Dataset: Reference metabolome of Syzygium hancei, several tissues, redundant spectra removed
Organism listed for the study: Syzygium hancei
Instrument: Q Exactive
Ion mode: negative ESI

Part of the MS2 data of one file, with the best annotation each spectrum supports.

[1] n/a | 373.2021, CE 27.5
57.035 7 C3H5O-
59.014 2 C2H3O2-
65.003 1 C4HO-
81.035 16 C5H5O-
83.014 3 C4H3O2-
83.050 2 C5H7O-
85.066 2 C5H9O-
95.050 2 C6H7O-
109.066 5 C7H9O-
111.045 3 C6H7O2-
111.082 4 C7H11O-
123.045 12 C7H7O2-
123.081 1 C8H11O-
125.025 22 C6H5O3-
125.097 1 C8H13O-
139.040 1 C7H7O3-
151.004 3
151.113 5 C10H15O-
153.056 15 C8H9O3-
166.027 1
167.035 19 C8H7O4-
177.129 2 C12H17O-
179.035 3 C9H7O4-
219.138 2
329.211 4
331.191 2 C20H27O4- (C2H2O lost)
355.191 1 C22H27O4- (H2O lost)
373.202 100 C22H29O5- precursor
-> The ion is C22H29O5-.

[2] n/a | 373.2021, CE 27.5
57.034 3 C3H5O-
71.050 6 C4H7O-
83.050 3 C5H7O-
85.030 4 C4H5O2-
99.045 5 C5H7O2-
107.050 2 C7H7O-
109.030 6 C6H5O2-
111.045 3 C6H7O2-
123.046 4 C7H7O2-
125.061 2 C7H9O2-
127.040 8 C6H7O3-
135.045 2 C8H7O2-
151.040 5 C8H7O3-
152.047 2
153.056 5 C8H9O3-
163.040 3 C9H7O3-
177.020 3 C9H5O4-
178.027 2
178.063 4 C10H10O3-•
181.051 3 C9H9O4-
206.059 5 C11H10O4-•
313.182 5 C20H25O3- (C2H4O2 lost)
317.176 7 C19H25O4- (C3H4O lost)
327.195 6
329.213 2 C21H29O3- (CO2 lost)
355.191 28 C22H27O4- (H2O lost)
356.197 5
373.202 100 C22H29O5- precursor
-> The ion is C22H29O5-.

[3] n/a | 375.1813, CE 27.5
65.003 3
95.014 3
97.030 3
111.045 2
124.017 29 C6H4O3-•
125.025 4 C6H5O3-
135.045 3
137.025 7 C7H5O3-
137.061 2
139.040 80 C7H7O3-
140.043 3
151.004 7
151.040 2
152.012 12 C7H4O4-•
165.019 23 C8H5O4-
166.027 10 C8H6O4-•
179.035 32 C9H7O4-
180.041 2
181.051 19 C9H9O4-
193.051 9 C10H9O4-
221.154 4
236.105 4
301.144 17 C18H21O4- (C3H6O2 lost)
315.124 2
331.155 7 C19H23O5- (C2H4O lost)
357.171 29 C21H25O5- (H2O lost)
358.174 4
375.181 100 C21H27O6- precursor
-> The ion is C21H27O6-.

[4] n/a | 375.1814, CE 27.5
59.014 16 C2H3O2-
65.003 11 C4HO-
97.030 12 C5H5O2-
121.029 6 C7H5O2-
124.017 23 C6H4O3-•
137.025 18 C7H5O3-
138.033 14 C7H6O3-•
139.040 24 C7H7O3-
149.061 4 C9H9O2-
151.040 3 C8H7O3-
152.012 26 C7H4O4-•
153.056 26 C8H9O3-
165.019 68 C8H5O4-
166.027 16 C8H6O4-•
177.019 13 C9H5O4-
179.035 10 C9H7O4-
180.042 9 C9H8O4-•
181.051 8 C9H9O4-
191.036 6 C10H7O4-
193.051 32 C10H9O4-
194.056 3
207.066 4 C11H11O4-
287.129 4 C17H19O4- (C4H8O2 lost)
301.144 4
315.160 54 C19H23O4- (C2H4O2 lost)
316.162 6
333.172 5 C19H25O5- (C2H2O lost)
375.180 100 C21H27O6- precursor
-> The ion is C21H27O6-.

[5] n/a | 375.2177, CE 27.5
55.019 2
57.034 3
79.019 2
81.035 2
85.066 15 C5H9O-
97.030 3
109.066 9 C7H9O-
111.045 10 C6H7O2-
123.045 2
135.045 2
135.082 4 C9H11O-
153.056 85 C8H9O3-
154.059 4
155.144 6 C10H19O-
165.092 3
175.076 7 C11H11O2-
179.035 6 C9H7O4-
191.108 2
217.086 2
331.228 5 C21H31O3- (CO2 lost)
375.217 100 C22H31O5- precursor
-> The ion is C22H31O5-.

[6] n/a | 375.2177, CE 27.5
55.019 2
57.034 3
79.019 2
81.035 2
85.066 15 C5H9O-
97.030 3
109.066 9 C7H9O-
111.045 10 C6H7O2-
123.045 2
135.045 2
135.082 4 C9H11O-
153.056 85 C8H9O3-
154.059 4
155.144 6 C10H19O-
165.092 3
175.076 7 C11H11O2-
179.035 6 C9H7O4-
191.108 2
217.086 2
331.228 5 C21H31O3- (CO2 lost)
375.217 100 C22H31O5- precursor
-> The ion is C22H31O5-.

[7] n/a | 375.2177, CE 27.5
57.035 3 C3H5O-
65.003 1 C4HO-
71.050 1 C4H7O-
79.019 1 C5H3O-
81.035 8 C5H5O-
83.014 1 C4H3O2-
85.066 3 C5H9O-
107.014 1
109.066 3 C7H9O-
111.045 4 C6H7O2-
122.037 4 C7H6O2-•
123.045 1 C7H7O2-
125.025 9 C6H5O3-
135.045 2 C8H7O2-
136.053 1
151.004 1
153.056 15 C8H9O3-
179.035 2 C9H7O4-
193.051 1 C10H9O4-
194.059 1
195.066 1 C10H11O4-
207.066 1 C11H11O4-
217.160 1 C15H21O-
259.170 9 C17H23O2-
260.173 1
303.161 3 C18H23O4- (C4H8O lost)
357.208 1 C22H29O4- (H2O lost)
375.218 100 C22H31O5- precursor
-> The ion is C22H31O5-.

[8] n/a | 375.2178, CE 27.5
57.035 9 C3H5O-
81.035 2
83.014 11 C4H3O2-
125.025 100 C6H5O3-
126.028 4
167.035 2
249.186 5 C16H25O2-
375.217 8 C22H31O5- precursor
-> The ion is C22H31O5-. Class: Benzopyrans.

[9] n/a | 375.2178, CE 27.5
57.034 6 C3H5O-
79.019 3 C5H3O-
81.035 4 C5H5O-
85.066 8 C5H9O-
91.055 1
97.029 4 C5H5O2-
107.050 2
109.066 16 C7H9O-
111.045 8 C6H7O2-
111.082 2 C7H11O-
125.025 2 C6H5O3-
127.113 11 C8H15O-
135.045 4 C8H7O2-
151.077 1
153.056 48 C8H9O3-
153.128 2
154.059 2
163.113 3 C11H15O-
167.144 1
179.035 3 C9H7O4-
180.042 2
201.092 1
219.139 3 C14H19O2-
221.155 6 C14H21O2-
229.087 7 C14H13O3-
247.097 10 C14H15O4-
357.207 2 C22H29O4- (H2O lost)
375.218 100 C22H31O5- precursor
-> The ion is C22H31O5-.

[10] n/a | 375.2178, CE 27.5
57.035 7 C3H5O-
65.003 1 C4HO-
79.055 1 C6H7-
81.035 14 C5H5O-
83.014 8 C4H3O2-
83.050 2 C5H7O-
107.014 2
107.050 1 C7H7O-
109.066 6 C7H9O-
123.045 1 C7H7O2-
125.025 26 C6H5O3-
126.027 1
133.066 1 C9H9O-
149.097 7 C10H13O-
151.004 2
151.077 2 C9H11O2-
155.144 9 C10H19O-
167.035 1 C8H7O4-
173.097 1 C12H13O-
175.076 2 C11H11O2-
179.035 1 C9H7O4-
181.160 5 C12H21O-
191.108 5 C12H15O2-
201.056 4 C12H9O3-
219.066 4 C12H11O4-
247.207 2 C17H27O-
249.186 10 C16H25O2-
375.218 100 C22H31O5- precursor
-> The ion is C22H31O5-.

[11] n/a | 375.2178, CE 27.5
57.034 2 C3H5O-
59.014 1 C2H3O2-
65.003 1 C4HO-
69.035 1 C4H5O-
81.035 5 C5H5O-
83.014 3 C4H3O2-
83.050 1 C5H7O-
95.014 2 C5H3O2-
111.009 2 C5H3O3-
123.009 1
123.046 1 C7H7O2-
124.017 3 C6H4O3-•
125.025 13 C6H5O3-
137.061 1 C8H9O2-
139.040 2 C7H7O3-
151.004 4
152.012 3 C7H4O4-•
153.019 1 C7H5O4-
153.056 1 C8H9O3-
166.027 9 C8H6O4-•
167.034 1
179.035 5 C9H7O4-
193.050 1 C10H9O4-
235.098 3 C13H15O4-
263.092 6 C14H15O5-
303.162 1 C18H23O4- (C4H8O lost)
331.227 2
375.218 100 C22H31O5- precursor
-> The ion is C22H31O5-.

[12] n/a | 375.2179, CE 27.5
77.040 2 C6H5-
79.019 2 C5H3O-
97.030 1
109.030 1 C6H5O2-
121.029 1 C7H5O2-
135.045 1 C8H7O2-
137.025 1 C7H5O3-
137.061 1 C8H9O2-
138.032 13 C7H6O3-•
139.040 4 C7H7O3-
149.061 5 C9H9O2-
151.040 2 C8H7O3-
153.056 26 C8H9O3-
164.011 1
165.019 6 C8H5O4-
165.056 2 C9H9O3-
166.027 9 C8H6O4-•
179.035 8 C9H7O4-
180.043 7 C9H8O4-•
193.051 31 C10H9O4-
194.057 3
207.067 4 C11H11O4-
227.145 1 C16H19O-
287.129 11 C17H19O4- (C5H12O lost)
288.133 2
303.161 3 C18H23O4- (C4H8O lost)
343.192 2 C21H27O4- (CH4O lost)
375.218 100 C22H31O5- precursor
-> The ion is C22H31O5-.
